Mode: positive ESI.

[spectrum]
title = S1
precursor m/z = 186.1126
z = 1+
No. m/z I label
1 83.0857 11 C6H11+
2 84.9598 6
3 126.0914 100 C7H12NO+ (loss of C2H4O2)
4 186.1126 34 precursor
Interpretation: Ion formula C9H16NO3+; adduct and structure open. Observed at 158 s.

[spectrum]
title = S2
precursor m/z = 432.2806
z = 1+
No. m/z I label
1 70.0655 29
2 72.0811 25
3 84.0445 6
4 84.0809 13
5 86.0965 45
6 87.0442 6 C4H7O2+
7 89.0598 100 C4H9O2+
8 110.0713 5
9 120.0808 17
10 129.1022 10
11 130.0862 4
12 133.0860 59 C6H13O3+
13 136.0759 7
14 164.0705 7 C9H10NO2+
15 177.1126 19 C8H17O4+
16 247.1111 4
17 251.1024 6
18 289.0847 6
19 308.1123 20
20 415.2537 11 C18H39O10+ (loss of NH3)
Interpretation: Ion formula C18H42NO10+; adduct and structure open. Observed at 158 s.

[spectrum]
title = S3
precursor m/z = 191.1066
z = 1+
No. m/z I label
1 67.0547 6 C5H7+
2 79.0543 13 C6H7+
3 81.0700 7 C6H9+
4 86.0965 6
5 93.0698 14 C7H9+ (loss of C5H6O2)
6 105.9633 12
7 107.0856 12 C8H11+ (loss of C4H4O2)
8 116.9663 14
9 119.0856 21 C9H11+ (loss of C3H4O2)
10 121.1010 6 C9H13+ (loss of C3H2O2)
11 131.0856 37 C10H11+ (loss of C2H4O2)
12 135.1167 40 C10H15+ (loss of C2O2)
13 139.9820 22
14 145.1012 36 C11H13+ (loss of CH2O2)
15 146.0601 65
16 149.0961 23 C10H13O+ (loss of C2H2O)
17 163.1119 100 C11H15O+ (loss of CO)
18 167.9769 32
19 173.0965 7 C12H13O+ (loss of H2O)
20 191.1063 27 precursor
Interpretation: Ion formula C12H15O2+; adduct and structure open. Observed at 159 s.
Structure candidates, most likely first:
Ligustilide, CCCC=C1OC(=O)C2=C1CCC=C2 as [M+H]+ (18%)
2,9-dimethyldeca-2,4,6,8-tetraenedial, CC(C=O)=CC=CC=CC=C(C)C=O as [M+H]+ (4%)
O=C1CC2CCC(=O)C2CC=CCCO1 as [M+H-H2O]+ (3%)
other (75%)
